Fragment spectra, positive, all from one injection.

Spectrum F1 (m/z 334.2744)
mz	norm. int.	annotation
95.0854	616	C7H11+
107.0492	10000	C7H7O+
121.0645	521	C8H9O+
133.0647	499	C9H9O+
150.0916	546	C9H12NO+
173.0973	328
176.1071	765	C11H14NO+
210.2225	406	C14H28N+
316.2636	2393	C21H34NO+
334.2742	7363	C21H36NO2+ (precursor)
Annotation: C21H35NO2, seen as [M+H]+. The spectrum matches 4-[(E)-3-Hydroxy-8,10-dimethyl-2-(methylamino)dodec-6-enyl]phenol, C(CC=CC(C)CC(C)CC)C(O)C(Cc1ccc(O)cc1)NC (MSI level 2). Chain isomers are possible. RT 473 s.

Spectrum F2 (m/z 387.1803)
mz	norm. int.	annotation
119.0854	427	C9H11+
149.0598	458	C9H9O2+
163.1114	821	C11H15O+
177.0551	1023	C10H9O3+
195.0655	589	C10H11O4+
207.0652	10000	C11H11O4+
219.0660	1172	C12H11O4+
231.0659	399
341.0301	579
369.1700	1545	C22H25O5+
Annotation: Composition C22H27O6+; not identified further. RT 469 s.

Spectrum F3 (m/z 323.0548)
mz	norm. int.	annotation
203.0340	1844	C11H7O4+
229.8930	258
239.0694	807	C15H11O3+
241.1568	312
267.0641	1283
294.0521	284
295.0601	7930	C17H11O5+
297.0783	351
314.8174	275
323.0549	10000	C18H11O6+ (precursor)
Annotation: Composition C18H11O6+; not identified further. RT 472 s.
Candidates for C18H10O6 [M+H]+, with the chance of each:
  6-Deoxyversicolorin A, O=C1c2cccc(O)c2C(=O)c2c1cc1c(c2O)C2C=COC2O1 0.10
  5,7,12-trihydroxy-3H-tetracene-2,6,11-trione, O=C1C=c2c(O)c3c(c(O)c2=CC1)C(=O)c1c(O)cccc1C3=O 0.04
  other 0.86

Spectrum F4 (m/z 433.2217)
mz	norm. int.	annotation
328.1316	1827	C19H20O5+•
331.1187	1328	C18H19O6+
338.1500	1637
342.1472	2578	C20H22O5+•
346.1414	3208	C19H22O6+•
353.1750	1509	C22H25O4+
369.1699	3213	C22H25O5+
384.1931	10000	C23H28O5+•
400.1886	2269	C23H28O6+•
415.2114	5439	C24H31O6+
Annotation: Likely formula C24H32O7 ([M+H]+, ion C24H33O7+). RT 464 s.
Candidates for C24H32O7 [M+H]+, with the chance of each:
  Schizandrin, COc1cc2c(c(OC)c1OC)-c1c(cc(OC)c(OC)c1OC)CC(C)(O)C(C)C2 0.44
  other 0.56

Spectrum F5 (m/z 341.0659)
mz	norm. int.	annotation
239.0706	239
267.0650	626	C16H11O4+
294.0523	175
295.0602	4758	C17H11O5+
323.0551	10000	C18H11O6+
341.0657	1973	C18H13O7+ (precursor)
Annotation: Likely formula C18H12O7 ([M+H]+, ion C18H13O7+). Likely class: Benzopyrans. RT 471 s.
Candidates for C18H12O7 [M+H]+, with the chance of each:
  Austocystin I, COc1c2c(cc3oc4cccc(O)c4c(=O)c13)OC1OC=CC21O 0.07
  O=C1C=C(O)Cc2c1c(O)c1c(O)c3c(cc1c2O)OC1OC=CC31 0.05
  COc1c2c(cc3c(=O)c4cccc(O)c4oc13)OC1OC=CC21O 0.04
  other 0.84

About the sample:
Acquired on: Q Exactive
Study design: Benchmarking dataset of NIH natural product library plates pooled and run on a Q Exactive. Runs vary in in-source fragmentation energy and MS2 collision energy. No biological groups are compared.
Run type: standard
Method: ddMS2 collision energy 10 eV with in-source fragmentation
Material: NIH natural products library pooled plates 8, 10, 18, 20, 28
Project: IIN - Benchmarking dataset - NIH Natural Products - Dilutions and in-source fragmentation experiments
